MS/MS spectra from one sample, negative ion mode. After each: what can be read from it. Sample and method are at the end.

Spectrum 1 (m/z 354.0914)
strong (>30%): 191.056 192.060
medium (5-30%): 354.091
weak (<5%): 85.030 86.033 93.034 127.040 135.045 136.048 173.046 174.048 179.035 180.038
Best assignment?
No annotation. Collision energy 27.5.

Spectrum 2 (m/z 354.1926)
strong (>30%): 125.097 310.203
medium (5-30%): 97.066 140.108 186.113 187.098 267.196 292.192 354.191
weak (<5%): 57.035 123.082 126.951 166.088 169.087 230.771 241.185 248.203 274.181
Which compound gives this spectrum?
Ion formula probably C18H28NO6-. Collision energy 27.5.
Fragment ions: m/z 354.191 C18H28NO6- (precursor); m/z 310.203 C17H28NO4- (CO2 lost); m/z 292.192 C17H26NO3- (CH2O3 lost); m/z 267.196 C16H27O3- (C2HNO3 lost); m/z 187.098 C9H15O4-; m/z 186.113 C9H16NO3-; m/z 140.108 C8H14NO-; m/z 125.097 C8H13O-; m/z 123.082 C8H11O-; m/z 97.066 C6H9O-

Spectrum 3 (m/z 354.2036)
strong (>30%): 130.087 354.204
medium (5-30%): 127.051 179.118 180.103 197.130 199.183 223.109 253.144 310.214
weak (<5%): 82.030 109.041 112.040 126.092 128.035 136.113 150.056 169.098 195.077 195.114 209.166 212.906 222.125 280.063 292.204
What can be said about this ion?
Ion formula C17H28N3O5-; adduct and structure open. Collision energy 27.5.
Fragment ions: m/z 354.204 C17H28N3O5- (precursor); m/z 310.214 C16H28N3O3- (CO2 lost); m/z 223.109 C11H15N2O3-; m/z 209.166 C12H21N2O-; m/z 199.183 C11H23N2O-; m/z 197.130 C10H17N2O2-; m/z 195.114 C10H15N2O2-; m/z 180.103 C10H14NO2-; m/z 179.118 C10H15N2O-; m/z 169.098 C8H13N2O2-; m/z 136.113 C9H14N-; m/z 130.087 C6H12NO2-; m/z 127.051 C5H7N2O2-; m/z 82.030 C4H4NO-

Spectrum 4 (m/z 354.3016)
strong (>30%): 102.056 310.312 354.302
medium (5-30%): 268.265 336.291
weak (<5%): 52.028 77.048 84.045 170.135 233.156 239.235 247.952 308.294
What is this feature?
C21H40NO3-; most likely C21H41NO3 as [M-H]-. No structure assigned. Collision energy 27.5.
Structure candidates for C21H41NO3 [M-H]-, most likely first: GABA-C17:0, CCCCCCCCCCCCCCCCC(=O)NCCCC(=O)O (in silico) 0.20; something else 0.80
Fragment ions: m/z 354.302 C21H40NO3- (precursor); m/z 336.291 C21H38NO2- (H2O lost); m/z 310.312 C20H40NO- (CO2 lost); m/z 268.265 C17H34NO- (C4H6O2 lost); m/z 102.056 C4H8NO2-; m/z 84.045 C4H6NO-

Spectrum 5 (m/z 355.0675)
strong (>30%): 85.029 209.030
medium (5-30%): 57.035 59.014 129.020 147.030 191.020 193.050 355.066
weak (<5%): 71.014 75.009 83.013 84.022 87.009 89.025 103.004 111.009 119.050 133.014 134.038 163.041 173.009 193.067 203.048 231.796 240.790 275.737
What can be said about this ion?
C15H16O10, [M-H]-: Coumaroyl + C6H9O8 or an isomer (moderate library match). O=C(C=Cc1ccc(O)cc1)OC(C(=O)O)C(O)C(O)C(O)C(=O)O. Compound class: Organooxygen compounds. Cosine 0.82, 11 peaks. Collision energy 27.5.
Fragment ions: m/z 355.066 C15H15O10- (precursor); m/z 209.030 C6H9O8-; m/z 191.020 C6H7O7-; m/z 163.041 C9H7O3-; m/z 147.030 C5H7O5-; m/z 111.009 C5H3O3-; m/z 89.025 C3H5O3-; m/z 87.009 C3H3O3-; m/z 85.029 C4H5O2-; m/z 75.009 C2H3O3-; m/z 71.014 C3H3O2-; m/z 59.014 C2H3O2-

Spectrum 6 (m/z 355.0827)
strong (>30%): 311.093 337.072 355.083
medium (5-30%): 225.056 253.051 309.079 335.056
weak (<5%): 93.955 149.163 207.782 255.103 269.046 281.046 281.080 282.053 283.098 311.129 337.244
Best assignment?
Ion formula C19H15O7-; adduct and structure open. Collision energy 27.5.
Fragment ions: m/z 355.083 C19H15O7- (precursor); m/z 337.072 C19H13O6- (H2O lost); m/z 311.093 C18H15O5- (CO2 lost); m/z 269.046 C15H9O5- (C4H6O2 lost); m/z 253.051 C15H9O4-; m/z 225.056 C14H9O3-

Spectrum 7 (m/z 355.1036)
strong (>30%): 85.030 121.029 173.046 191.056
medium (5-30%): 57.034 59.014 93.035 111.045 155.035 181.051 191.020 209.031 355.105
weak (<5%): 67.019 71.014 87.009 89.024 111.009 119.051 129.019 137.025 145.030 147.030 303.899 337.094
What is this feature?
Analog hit: 4-P-Coumaroylquinic acid | O=C(C=Cc1ccc(O)cc1)OC1C(O)CC(O)(C(=O)O)CC1O | [M-H]- | delta +18.0106 | +H2O. That gives C16H19O9-. The scaffold is a hypothesis. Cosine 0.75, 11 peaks. Collision energy 27.5.
Fragment ions: m/z 355.105 C16H19O9- (precursor); m/z 337.094 C16H17O8- (H2O lost); m/z 191.056 C7H11O6-; m/z 191.020 C6H7O7-; m/z 181.051 C9H9O4-; m/z 173.046 C7H9O5-; m/z 155.035 C7H7O4-; m/z 137.025 C7H5O3-; m/z 129.019 C5H5O4-; m/z 119.051 C8H7O-; m/z 111.045 C6H7O2-; m/z 111.009 C5H3O3-; m/z 93.035 C6H5O-; m/z 89.024 C3H5O3-; m/z 85.030 C4H5O2-; m/z 71.014 C3H3O2-; m/z 67.019 C4H3O-; m/z 59.014 C2H3O2-; m/z 57.034 C3H5O-

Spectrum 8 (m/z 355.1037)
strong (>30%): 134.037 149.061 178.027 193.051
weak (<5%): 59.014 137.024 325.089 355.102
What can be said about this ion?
Ion formula C16H19O9-; adduct and structure open. Class: Cinnamic acids and derivatives. Collision energy 27.5.
Fragment ions: m/z 355.102 C16H19O9- (precursor); m/z 193.051 C10H9O4-; m/z 178.027 C9H6O4-•; m/z 149.061 C9H9O2-; m/z 134.037 C8H6O2-•

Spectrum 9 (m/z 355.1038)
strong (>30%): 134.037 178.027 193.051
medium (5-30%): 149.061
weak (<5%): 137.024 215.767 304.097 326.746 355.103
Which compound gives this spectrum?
Ion formula C16H19O9-; adduct and structure open. Class: Cinnamic acids and derivatives. Collision energy 27.5.
Fragment ions: m/z 355.103 C16H19O9- (precursor); m/z 193.051 C10H9O4-; m/z 178.027 C9H6O4-•; m/z 149.061 C9H9O2-; m/z 134.037 C8H6O2-•

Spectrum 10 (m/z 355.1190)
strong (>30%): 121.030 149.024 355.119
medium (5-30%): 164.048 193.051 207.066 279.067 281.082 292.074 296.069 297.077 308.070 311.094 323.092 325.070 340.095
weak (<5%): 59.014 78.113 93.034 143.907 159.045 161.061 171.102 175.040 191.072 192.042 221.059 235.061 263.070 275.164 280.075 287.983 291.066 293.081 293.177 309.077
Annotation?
C20H19O6-; most likely C20H20O6 as [M-H]-. No structure assigned. Collision energy 27.5.
Structure candidates for C20H20O6 [M-H]-, most likely first: Balanophonin, COc1cc(C2Oc3c(OC)cc(C=CC=O)cc3C2CO)ccc1O 0.19; something else 0.81
Fragment ions: m/z 355.119 C20H19O6- (precursor); m/z 340.095 C19H16O6-•; m/z 323.092 C19H15O5- (CH4O lost); m/z 311.094 C18H15O5- (C2H4O lost); m/z 308.070 C18H12O5-•; m/z 297.077 C17H13O5- (C3H6O lost); m/z 296.069 C17H12O5-•; m/z 293.081 C18H13O4- (C2H6O2 lost); m/z 281.082 C17H13O4- (C3H6O2 lost); m/z 279.067 C17H11O4- (C3H8O2 lost); m/z 207.066 C11H11O4-; m/z 193.051 C10H9O4-; m/z 164.048 C9H8O3-•; m/z 149.024 C8H5O3-; m/z 121.030 C7H5O2-

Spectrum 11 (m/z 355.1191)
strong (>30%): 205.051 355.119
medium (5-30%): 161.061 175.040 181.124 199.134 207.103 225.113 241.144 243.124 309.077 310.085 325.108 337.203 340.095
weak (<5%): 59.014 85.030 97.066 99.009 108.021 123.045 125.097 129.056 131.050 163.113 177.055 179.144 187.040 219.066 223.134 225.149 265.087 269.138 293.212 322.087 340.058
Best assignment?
C20H19O6-; most likely C20H20O6 as [M-H]-. No structure assigned. Collision energy 27.5.
Structure candidates for C20H20O6 [M-H]-, most likely first: 3,4-bis[(4-hydroxy-3-methoxyphenyl)methyl]-2H-furan-5-one, COc1cc(CC2=C(Cc3ccc(O)c(OC)c3)C(=O)OC2)ccc1O 0.06; Balanophonin, COc1cc(C2Oc3c(OC)cc(C=CC=O)cc3C2CO)ccc1O 0.05; Pluviatolide, COc1cc(CC2C(=O)OCC2Cc2ccc3c(c2)OCO3)ccc1O 0.05; something else 0.84
Fragment ions: m/z 355.119 C20H19O6- (precursor); m/z 340.095 C19H16O6-•; m/z 325.108 C19H17O5- (CH2O lost); m/z 310.085 C18H14O5-•; m/z 309.077 C18H13O5- (C2H6O lost); m/z 207.103 C12H15O3-; m/z 205.051 C11H9O4-; m/z 175.040 C10H7O3-; m/z 161.061 C10H9O2-; m/z 125.097 C8H13O-; m/z 99.009 C4H3O3-; m/z 85.030 C4H5O2-; m/z 59.014 C2H3O2-

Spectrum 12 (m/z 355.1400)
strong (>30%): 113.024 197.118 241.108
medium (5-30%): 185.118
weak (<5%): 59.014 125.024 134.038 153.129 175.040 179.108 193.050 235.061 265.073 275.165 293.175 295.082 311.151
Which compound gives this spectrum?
Ion formula C17H23O8-; adduct and structure open. Collision energy 27.5.
Fragment ions: m/z 311.151 C16H23O6- (CO2 lost); m/z 241.108 C12H17O5-; m/z 197.118 C11H17O3-; m/z 193.050 C10H9O4-; m/z 185.118 C10H17O3-; m/z 179.108 C11H15O2-; m/z 113.024 C5H5O3-

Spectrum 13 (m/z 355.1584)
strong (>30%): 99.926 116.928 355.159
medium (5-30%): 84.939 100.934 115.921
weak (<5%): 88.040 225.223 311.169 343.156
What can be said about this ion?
Unknown. Collision energy 27.5.

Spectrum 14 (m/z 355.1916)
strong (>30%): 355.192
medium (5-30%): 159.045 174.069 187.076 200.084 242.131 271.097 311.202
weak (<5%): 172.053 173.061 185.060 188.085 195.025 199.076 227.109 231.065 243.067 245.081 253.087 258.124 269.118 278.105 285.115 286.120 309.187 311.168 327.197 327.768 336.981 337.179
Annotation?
Ion formula C22H27O4-; adduct and structure open. Collision energy 27.5.
Fragment ions: m/z 355.192 C22H27O4- (precursor); m/z 327.197 C21H27O3- (CO lost); m/z 311.202 C21H27O2- (CO2 lost); m/z 309.187 C21H25O2- (CH2O2 lost); m/z 285.115 C17H17O4- (C5H10 lost); m/z 271.097 C16H15O4- (C6H12 lost); m/z 269.118 C17H17O3- (C5H10O lost); m/z 253.087 C16H13O3-; m/z 245.081 C14H13O4-; m/z 243.067 C14H11O4-; m/z 242.131 C16H18O2-•; m/z 227.109 C15H15O2-; m/z 200.084 C13H12O2-•; m/z 199.076 C13H11O2-; m/z 188.085 C12H12O2-•; m/z 187.076 C12H11O2-; m/z 185.060 C12H9O2-; m/z 174.069 C11H10O2-•; m/z 173.061 C11H9O2-; m/z 159.045 C10H7O2-

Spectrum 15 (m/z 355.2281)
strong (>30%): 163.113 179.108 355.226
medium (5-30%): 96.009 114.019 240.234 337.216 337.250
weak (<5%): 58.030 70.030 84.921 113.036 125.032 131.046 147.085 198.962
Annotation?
C23H31O3-; most likely C23H32O3 as [M-H]-. No structure assigned. Class: Benzene and substituted derivatives. Collision energy 27.5.
Structure candidates for C23H32O3 [M-H]-, most likely first: Cc1cc(Cc2cc(C)cc(C(C)(C)CO)c2O)c(O)c(C(C)(C)C)c1 (in silico) 0.07; Cc1cc(Cc2cc(CO)cc(C(C)(C)C)c2O)c(O)c(C(C)(C)C)c1 (in silico) 0.06; something else 0.87
Fragment ions: m/z 355.226 C23H31O3- (precursor); m/z 337.216 C23H29O2- (H2O lost); m/z 179.108 C11H15O2-; m/z 163.113 C11H15O-

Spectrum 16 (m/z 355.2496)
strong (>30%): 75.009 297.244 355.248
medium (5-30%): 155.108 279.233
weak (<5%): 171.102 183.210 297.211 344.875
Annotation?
C20H35O5-; most likely C20H36O5 as [M-H]-. No structure assigned. Class: Fatty Acyls. Collision energy 27.5.
Structure candidates for C20H36O5 [M-H]-, most likely first: CCCCCCCCC1OC1CCCCCCCC(=O)OCC(=O)O (in silico) 0.13; something else 0.87
Fragment ions: m/z 355.248 C20H35O5- (precursor); m/z 297.244 C18H33O3- (C2H2O2 lost); m/z 279.233 C18H31O2- (C2H4O3 lost); m/z 155.108 C9H15O2-; m/z 75.009 C2H3O3-

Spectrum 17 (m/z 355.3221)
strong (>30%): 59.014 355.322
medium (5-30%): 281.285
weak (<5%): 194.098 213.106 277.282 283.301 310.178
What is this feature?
Ion formula C22H43O3-; adduct and structure open. Collision energy 27.5.
Fragment ions: m/z 355.322 C22H43O3- (precursor); m/z 283.301 C19H39O- (C3H4O2 lost); m/z 281.285 C19H37O- (C3H6O2 lost); m/z 59.014 C2H3O2-

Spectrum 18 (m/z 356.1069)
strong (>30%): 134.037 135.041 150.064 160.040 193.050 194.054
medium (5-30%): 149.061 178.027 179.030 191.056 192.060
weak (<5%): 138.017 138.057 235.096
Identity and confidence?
No confident match or formula. Collision energy 27.5.

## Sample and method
Organism listed for the study: Coptis chinensis
MS platform: Q Exactive
Title: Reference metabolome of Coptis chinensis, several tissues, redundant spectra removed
